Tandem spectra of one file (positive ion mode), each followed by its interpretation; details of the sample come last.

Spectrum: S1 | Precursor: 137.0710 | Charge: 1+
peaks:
80.0496 (1.8) (C5H6N+ (loss of C2H3NO)); 94.0651 (15.1) (C6H8N+ (loss of HNCO)); 96.0443 (1.8) (C5H6NO+ (loss of C2H3N)); 105.0447 (31.0) (C6H5N2+ (loss of CH4O)); 110.0349 (0.9); 119.0353 (0.7); 120.0444 (1.1); 137.0708 (100.0) (precursor)
END
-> The ion is C7H9N2O+. Likely class: Pyridines and derivatives. Estimated probability 1.00. Retention time: 17 s.

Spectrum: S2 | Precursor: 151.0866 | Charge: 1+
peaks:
68.9824 (1.2); 76.0759 (5.7); 80.0496 (2.3) (C5H6N+ (loss of C3H5NO)); 82.0139 (1.6); 86.9928 (1.6); 94.0651 (26.6) (C6H8N+ (loss of C2H3NO)); 96.0444 (1.3) (C5H6NO+ (loss of C3H5N)); 100.0243 (4.6); 105.0033 (1.8); 110.0087 (1.6);
110.0600 (1.1) (C6H8NO+ (loss of C2H3N)); 118.0348 (1.3); 119.0604 (22.4) (C7H7N2+ (loss of CH4O)); 120.0443 (0.9); 128.0192 (7.7); 146.0298 (1.1); 151.0866 (100.0) (precursor)
END
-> The ion is C8H11N2O+. Estimated probability 0.99. Retention time: 20 s.

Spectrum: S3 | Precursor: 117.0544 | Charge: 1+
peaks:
53.0028 (4.1); 53.0391 (11.2) (C4H5+ (loss of CH2O2 + H2O)); 55.0184 (3.9) (C3H3O+ (loss of C2H6O2)); 57.0340 (19.7) (C3H5O+ (loss of C2H4O2)); 69.0338 (57.3) (C4H5O+ (loss of CH4O2)); 70.0654 (3.7); 71.0494 (55.7) (C4H7O+ (loss of CH2O2)); 71.0687 (14.5); 72.0811 (2.8); 73.0287 (100.0) (C3H5O2+ (loss of C2H4O));
75.0444 (2.0); 81.0337 (27.3) (C5H5O+ (loss of 2 H2O)); 91.0542 (2.0); 99.0440 (24.5) (C5H7O2+ (loss of H2O)); 100.0244 (5.9); 115.0543 (2.0); 117.0551 (10.0) (precursor)
END
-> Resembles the [M+H-H2O]+ spectrum of Monomethyl glutaric acid (COC(=O)CCCC(=O)O, m/z 129.0546); the precursor differs by -C. That gives C5H9O3+. The scaffold is a hypothesis. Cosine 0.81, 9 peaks. Retention time: 29 s.

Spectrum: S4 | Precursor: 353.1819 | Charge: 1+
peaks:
56.0499 (4.1) (C3H6N+); 60.0559 (8.2); 70.0655 (12.4) (C4H8N+); 74.0602 (6.9) (C3H8NO+); 81.0336 (12.6) (C5H5O+); 84.0809 (98.3) (C5H10N+); 120.0806 (9.8) (C8H10N+); 126.1028 (29.2) (C6H12N3+); 136.0613 (8.8) (C4H10NO4+); 136.0755 (17.7) (C8H10NO+);
172.0720 (5.6) (C6H10N3O3+); 182.0805 (5.8) (C9H12NO3+); 193.0379 (10.6) (C9H7NO4+•); 194.0810 (25.1) (C10H12NO3+); 210.0470 (9.0); 211.0483 (14.9) (C9H9NO5+•); 220.0325 (5.6); 220.9987 (5.6); 221.0328 (20.4) (C10H7NO5+•); 233.1045 (12.5) (C13H15NO3+•);
235.1192 (11.2) (C11H15N4O2+); 238.0426 (6.5); 239.0071 (7.3); 239.0441 (17.5); 248.1281 (51.9) (C14H18NO3+); 250.1435 (42.2) (C14H20NO3+); 273.0234 (6.6); 274.0191 (7.8); 275.1393 (17.0) (C15H19N2O3+ (loss of CH6N2O2)); 290.1496 (48.5) (C15H20N3O3+ (loss of CH5NO2));
307.1760 (75.9) (C15H23N4O3+ (loss of CH2O2)); 309.1923 (64.9) (C15H25N4O3+ (loss of CO2)); 335.1697 (11.5); 353.1811 (100.0) (precursor)
END
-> Ion formula probably C16H25N4O5+. Estimated probability 0.62. Retention time: 31 s.
Ranked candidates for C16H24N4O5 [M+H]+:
- N=C(N)NCCCCC(NC(Cc1ccc(O)cc1)C(=O)O)C(=O)O (0.45)
- not listed (0.55)

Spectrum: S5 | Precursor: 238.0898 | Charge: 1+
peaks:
102.0547 (2.6); 136.0618 (3.2); 137.0458 (3.5); 147.1043 (91.0) (C10H13N+•); 191.0939 (2.8); 192.1208 (2.1); 194.0998 (33.3) (C11H16NS+ (loss of CO2)); 206.1037 (3.6); 238.0896 (100.0) (precursor)
END
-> Formula C12H15NO2S ([M+H]+), rings plus double bonds: 6. No structure assigned. Retention time: 33 s.

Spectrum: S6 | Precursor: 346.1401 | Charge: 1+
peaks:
68.0499 (2.6) (C4H6N+); 72.0812 (10.9) (C4H10N+); 83.0605 (19.2) (C4H7N2+); 86.0965 (12.6) (C5H12N+); 91.0542 (11.3) (C7H7+); 93.0447 (3.4) (C5H5N2+); 95.0605 (12.2) (C5H7N2+); 105.0702 (2.8) (C8H9+); 107.0493 (4.3) (C7H7O+); 109.0761 (5.2) (C6H9N2+);
110.0713 (63.7) (C5H8N3+); 111.0553 (9.9) (C5H7N2O+); 112.0393 (2.6) (C5H6NO2+); 112.0868 (3.6) (C5H10N3+); 117.0699 (7.2) (C9H9+); 121.0763 (3.0) (C7H9N2+); 139.0502 (4.2) (C6H7N2O2+); 145.0647 (6.0) (C10H9O+); 147.0806 (2.5); 156.0769 (15.0) (C6H10N3O2+);
185.1651 (10.1); 209.1072 (4.1) (C14H13N2+); 211.1229 (18.4) (C14H15N2+); 212.1060 (2.7); 213.1024 (6.1) (C13H13N2O+); 213.1584 (3.0); 221.1070 (2.7) (C15H13N2+); 229.1333 (9.9) (C14H17N2O+); 238.1336 (15.5) (C15H16N3+); 239.1181 (4.8) (C15H15N2O+);
255.1117 (6.6); 256.1441 (22.4) (C15H18N3O+ (loss of C2H2O4)); 282.1237 (4.9) (C16H16N3O2+ (loss of CH2O2 + H2O)); 300.1341 (42.8) (C16H18N3O3+ (loss of CH2O2)); 302.1499 (7.7) (C16H20N3O3+ (loss of CO2)); 346.1399 (100.0) (precursor)
END
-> Ion C17H20N3O5+, likely [M+H]+ of C17H19N3O5; structure open. Likely class: Carboxylic acids and derivatives. Estimated probability 0.91. Retention time: 39 s.

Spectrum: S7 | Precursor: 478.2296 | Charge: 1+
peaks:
70.0654 (49.5) (C4H8N+); 88.1120 (3.7); 97.0281 (3.4); 100.0276 (3.1); 106.0497 (4.7) (C3H8NO3+); 120.0807 (79.4) (C8H10N+); 165.1022 (37.4) (C9H13N2O+); 203.1024 (100.0) (C8H15N2O4+); 242.0804 (4.6) (C14H12NO3+); 259.1072 (6.5) (C14H15N2O3+);
276.1347 (18.7) (C14H18N3O3+)
END
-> Ion C22H32N5O7+, likely [M+H]+ of C22H31N5O7; structure open. Likely class: Polypeptides. Estimated probability 0.94. Retention time: 42 s.
Ranked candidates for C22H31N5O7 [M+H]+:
- NC(=O)CCC(NC(=O)C(N)Cc1ccccc1)C(=O)N1CCCC1C(=O)NC(CO)C(=O)O (in silico) (0.21)
- not listed (0.79)

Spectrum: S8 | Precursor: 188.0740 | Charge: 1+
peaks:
99.0263 (3.0); 100.0215 (3.2); 128.0171 (2.5); 139.0452 (2.4); 140.0528 (10.9) (C7H10NS+ (loss of CH4O2)); 152.0527 (3.6); 170.0634 (100.0) (C8H12NOS+ (loss of H2O)); 188.0743 (10.5) (precursor)
END
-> The ion is C8H14NO2S+. Likely class: Azoles. Estimated probability 1.00. Retention time: 43 s.

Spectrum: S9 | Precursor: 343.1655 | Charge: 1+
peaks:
70.0656 (13.0) (C4H8N+); 84.0809 (100.0) (C5H10N+); 86.0965 (10.4) (C5H12N+); 116.0707 (6.8) (C5H10NO2+); 130.0864 (43.7) (C6H12NO2+); 155.0809 (6.4) (C7H11N2O2+); 170.0966 (34.7) (C12H12N+); 173.0921 (6.6) (C7H13N2O3+); 186.0914 (21.1) (C12H12NO+); 194.8616 (2.9);
214.0861 (33.0) (C13H12NO2+); 215.1395 (8.0); 219.0981 (3.0); 230.1130 (4.2); 254.1558 (5.1); 299.1752 (14.4) (C18H23N2O2+ (loss of CO2)); 343.1661 (3.6) (precursor)
END
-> Ion C19H23N2O4+, likely [M+H]+ of C19H22N2O4; structure open. Estimated probability 0.74. Retention time: 46 s.

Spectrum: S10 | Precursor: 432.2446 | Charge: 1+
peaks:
60.0450 (8.2) (C2H6NO+); 70.0655 (9.4) (C4H8N+); 72.0811 (100.0) (C4H10N+); 86.0964 (14.3) (C5H12N+); 129.0662 (6.6) (C5H9N2O2+); 141.1022 (16.9) (C7H13N2O+); 159.0912 (7.8) (C10H11N2+); 159.1129 (29.1) (C7H15N2O2+); 187.1080 (17.2) (C8H15N2O3+); 198.0870 (29.4) (C8H12N3O3+);
198.1032 (6.5) (C12H12N3+); 216.0974 (15.5) (C8H14N3O4+); 217.1543 (12.7) (C10H21N2O3+); 264.0856 (7.8); 269.1609 (28.2) (C12H21N4O3+); 287.1718 (11.3) (C12H23N4O4+); 297.1562 (26.3) (C13H21N4O4+); 315.1660 (7.5) (C13H23N4O5+)
END
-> Ion C18H34N5O7+, likely [M+H]+ of C18H33N5O7; structure open. Estimated probability 0.99. Retention time: 53 s.

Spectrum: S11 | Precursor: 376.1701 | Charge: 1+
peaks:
70.0654 (36.7) (C4H8N+); 84.0446 (30.5) (C4H6NO+); 86.0965 (87.5) (C5H12N+); 88.0394 (24.3) (C3H6NO2+); 98.0236 (12.6) (C4H4NO2+); 102.0551 (37.4) (C4H8NO2+); 111.8511 (5.0); 116.0707 (9.1) (C5H10NO2+); 132.1019 (31.9) (C6H14NO2+); 133.0608 (8.6) (C4H9N2O3+);
136.0755 (11.8) (C8H10NO+); 157.0607 (11.7) (C6H9N2O3+); 159.0921 (7.8) (C10H11N2+); 172.0600 (11.7) (C7H10NO4+); 176.9109 (5.6); 180.1022 (41.0) (C10H14NO2+); 181.0607 (53.2) (C8H9N2O3+); 197.1276 (7.4) (C10H17N2O2+); 199.0716 (24.2) (C8H11N2O4+); 200.0544 (5.9) (C8H10NO5+);
213.1229 (18.9) (C10H17N2O3+); 217.0817 (100.0) (C8H13N2O5+); 233.1297 (8.4); 243.1339 (12.3) (C11H19N2O4+); 244.0796 (12.8); 245.0768 (37.4) (C9H13N2O6+); 261.1249 (12.2); 279.1342 (5.6) (C14H19N2O4+ (loss of CH7NO4)); 302.9564 (6.3)
END
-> Ion C15H26N3O8+, likely [M+H]+ of C15H25N3O8; structure open. Likely class: Polypeptides. Estimated probability 0.95. Retention time: 55 s.
Ranked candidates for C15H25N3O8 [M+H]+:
- Asp-Glu-Leu, CC(C)CC(NC(=O)C(CCC(=O)O)NC(=O)C(N)CC(=O)O)C(=O)O (0.10)
- Asp-Glu-Ile, CCC(C)C(NC(=O)C(CCC(=O)O)NC(=O)C(N)CC(=O)O)C(=O)O (0.07)
- Glu-Asp-Ile, CCC(C)C(NC(=O)C(CC(=O)O)NC(=O)C(N)CCC(=O)O)C(=O)O (0.04)
- not listed (0.79)

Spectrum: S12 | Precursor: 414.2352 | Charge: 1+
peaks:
70.0654 (83.3) (C4H8N+); 81.0217 (5.4); 86.0967 (5.4) (C5H12N+); 86.9264 (5.0); 120.1157 (5.4); 155.0818 (10.6) (C7H11N2O2+); 215.1389 (100.0) (C10H19N2O3+); 226.1202 (6.6); 244.1295 (22.4) (C10H18N3O4+); 277.0398 (6.2)
END
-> Ion C18H32N5O6+, likely [M+H]+ of C18H31N5O6; structure open. Likely class: Polypeptides. Estimated probability 0.91. Retention time: 56 s.

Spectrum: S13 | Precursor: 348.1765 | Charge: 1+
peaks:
51.0494 (3.8); 59.0829 (4.5); 60.0448 (22.5) (C2H6NO+); 68.0632 (5.4); 74.0603 (24.5) (C3H8NO+); 84.0445 (16.9) (C4H6NO+); 86.0965 (72.0) (C5H12N+); 88.0396 (8.5) (C3H6NO2+); 102.0548 (12.7) (C4H8NO2+); 108.9144 (5.3);
110.9014 (4.7); 126.0553 (35.3) (C6H8NO2+); 129.0658 (18.6) (C5H9N2O2+); 132.1017 (49.5) (C6H14NO2+); 144.0655 (30.3) (C6H10NO3+); 153.0656 (9.9) (C7H9N2O2+); 154.0500 (27.0) (C7H8NO3+); 171.0761 (60.4) (C7H11N2O3+); 189.0868 (100.0) (C7H13N2O4+); 197.1284 (9.5) (C10H17N2O2+);
199.0705 (13.2) (C8H11N2O4+); 201.1227 (10.8) (C9H17N2O3+); 213.0719 (5.7) (C5H13N2O7+); 217.0819 (79.2) (C8H13N2O5+); 247.1279 (9.5) (C10H19N2O5+); 261.7217 (6.1); 330.1670 (6.8) (C14H24N3O6+ (loss of H2O))
END
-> Ion C14H26N3O7+, likely [M+H]+ of C14H25N3O7; structure open. Estimated probability 0.96. Retention time: 57 s.

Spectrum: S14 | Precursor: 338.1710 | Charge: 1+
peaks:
70.0654 (14.7) (C4H8N+); 72.0811 (53.8) (C4H10N+); 86.0966 (7.0) (C5H12N+); 120.0807 (100.0) (C8H10N+); 129.1022 (42.5) (C6H13N2O+); 136.0757 (22.7) (C8H10NO+); 157.0971 (17.0) (C7H13N2O2+); 165.0545 (19.9) (C9H9O3+); 182.0805 (23.4) (C9H12NO3+); 191.1175 (31.4) (C11H15N2O+);
219.1138 (7.1); 221.1276 (8.1) (C12H17N2O2+); 235.1071 (12.3) (C12H15N2O3+); 239.1027 (13.0) (C11H15N2O4+ (loss of C5H9NO)); 284.8658 (7.5); 338.1687 (8.5) (precursor)
END
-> Ion C16H24N3O5+, likely [M+H]+ of C16H23N3O5; structure open. Estimated probability 0.99. Retention time: 58 s.
Ranked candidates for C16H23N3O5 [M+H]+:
- Gly-Val-Tyr, CC(C)C(NC(=O)CN)C(=O)NC(Cc1ccc(O)cc1)C(=O)O (0.08)
- Val-Gly-Tyr, CC(C)C(N)C(=O)NCC(=O)NC(Cc1ccc(O)cc1)C(=O)O (0.06)
- not listed (0.86)

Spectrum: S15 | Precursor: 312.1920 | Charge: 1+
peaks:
70.0654 (100.0) (C4H8N+ pyrrolinium (proline/pyrrolidine immonium)); 72.0809 (6.8) (C4H10N+ valine immonium); 86.0969 (6.5); 111.0672 (5.7); 116.0707 (34.7) (C5H10NO2+ (*N1CCCC1C(=O)O)); 132.0813 (5.9); 136.0867 (5.7); 144.0803 (6.0); 169.1335 (83.6) (C9H17N2O+ (*C1CCCN1C(=O)C(N)C(C)C)); 180.0889 (10.5);
197.1283 (32.1) (C10H17N2O2+ (*C(=O)C1CCCN1C(=O)C(N)C(C)C)); 213.1233 (19.2) (C10H17N2O3+ (*N1CCCC1C(=O)N1CCCC1C(=O)O)); 312.1886 (10.5) (precursor)
END
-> Val-pro-pro, C15H25N3O4, [M+H]+, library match (level 2). SMILES C1CCN(C(=O)C(N)C(C)C)C1C(=O)N1CCCC1C(=O)O. Belongs to Polypeptides. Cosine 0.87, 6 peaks. Retention time: 58 s.

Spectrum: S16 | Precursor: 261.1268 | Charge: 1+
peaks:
56.0499 (3.4); 64.9525 (2.6); 69.0703 (4.2) (C5H9+); 70.0656 (7.1) (C4H8N+); 74.0063 (8.2) (C2H4NS+); 76.0225 (2.7); 84.0446 (33.5) (C4H6NO+); 86.0965 (100.0) (C5H12N+); 99.9859 (2.8); 102.0373 (11.9) (C4H8NS+);
102.0552 (3.8); 124.0755 (34.6) (C7H10NO+); 125.8453 (2.9); 129.1020 (4.6) (C6H13N2O+); 130.0498 (11.0) (C5H8NO3+); 132.1021 (54.8) (C6H14NO2+); 142.0501 (3.8); 159.0950 (6.3) (C7H15N2S+); 187.0899 (42.0) (C8H15N2OS+ (loss of C3H6O2)); 197.1291 (6.0) (C10H17N2O2+ (loss of CH4OS));
198.1121 (16.4) (C10H16NO3+ (loss of CH5NS)); 215.0845 (4.6) (C9H15N2O2S+ (loss of C2H6O)); 218.9832 (4.6); 233.0110 (3.6); 233.0962 (12.2) (C9H17N2O3S+ (loss of C2H4)); 243.1341 (3.9); 244.1174 (9.0); 261.1257 (67.0) (precursor)
END
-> The ion is C11H21N2O3S+. Likely class: Carboxylic acids and derivatives. Estimated probability 0.95. Retention time: 66 s.

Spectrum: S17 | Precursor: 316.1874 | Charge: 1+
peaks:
62.9602 (4.1); 70.0655 (53.1) (C4H8N+); 84.0809 (8.7) (C5H10N+); 85.0650 (6.8) (C5H9O+); 86.0965 (12.1) (C5H12N+); 93.9216 (4.1); 97.9850 (4.1); 99.0443 (4.4) (C5H7O2+); 102.0913 (6.0) (C5H12NO+); 115.0390 (11.7) (C5H7O3+);
123.1163 (6.4) (C9H15+); 157.0973 (30.5) (C7H13N2O2+); 159.0649 (29.4) (C7H11O4+); 159.0771 (5.3) (C6H11N2O3+); 173.1293 (5.1) (C8H17N2O2+); 176.0922 (23.0) (C7H14NO4+); 185.0921 (14.6) (C8H13N2O3+); 216.1233 (100.0) (C10H18NO4+); 229.1553 (31.4) (C11H21N2O3+ (loss of C3H5NO2)); 297.8225 (4.4)
END
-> Ion C14H26N3O5+, likely [M+H]+ of C14H25N3O5; structure open. Estimated probability 0.92. Retention time: 66 s.
Ranked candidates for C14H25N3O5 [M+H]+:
- Ser-Pro-Ile, CCC(C)C(NC(=O)C1CCCN1C(=O)C(N)CO)C(=O)O (0.18)
- Ser-Pro-Leu, CC(C)CC(NC(=O)C1CCCN1C(=O)C(N)CO)C(=O)O (0.06)
- not listed (0.76)

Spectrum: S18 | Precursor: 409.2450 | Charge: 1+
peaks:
70.0654 (100.0) (C4H8N+); 72.0811 (17.7) (C4H10N+); 84.0444 (4.4) (C4H6NO+); 86.0967 (4.1) (C5H12N+); 98.0600 (40.5) (C5H8NO+); 120.0808 (11.6) (C8H10N+); 126.0550 (40.0) (C6H8NO2+); 136.0761 (7.0) (C8H10NO+); 143.1183 (8.3) (C7H15N2O+); 167.1179 (12.3) (C9H15N2O+);
169.1341 (4.4) (C9H17N2O+); 195.1126 (17.9) (C10H15N2O2+); 213.1232 (6.1) (C10H17N2O3+); 215.1392 (71.7) (C10H19N2O3+); 312.1918 (57.7) (C15H26N3O4+ (loss of C5H7NO)); 341.7145 (4.6); 409.2464 (29.3) (precursor)
END
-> Ion C20H33N4O5+, likely [M+H]+ of C20H32N4O5; structure open. Likely class: Polypeptides. Estimated probability 1.00. Retention time: 81 s.
Ranked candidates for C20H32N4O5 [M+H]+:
- CC(C)C(NC(=O)C1CCCN1C(=O)C1CCCN1C(=O)C1CCCN1)C(=O)O (in silico) (0.22)
- not listed (0.78)

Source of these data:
Source given for the study: environmental samples
MS platform: Q Exactive
Method: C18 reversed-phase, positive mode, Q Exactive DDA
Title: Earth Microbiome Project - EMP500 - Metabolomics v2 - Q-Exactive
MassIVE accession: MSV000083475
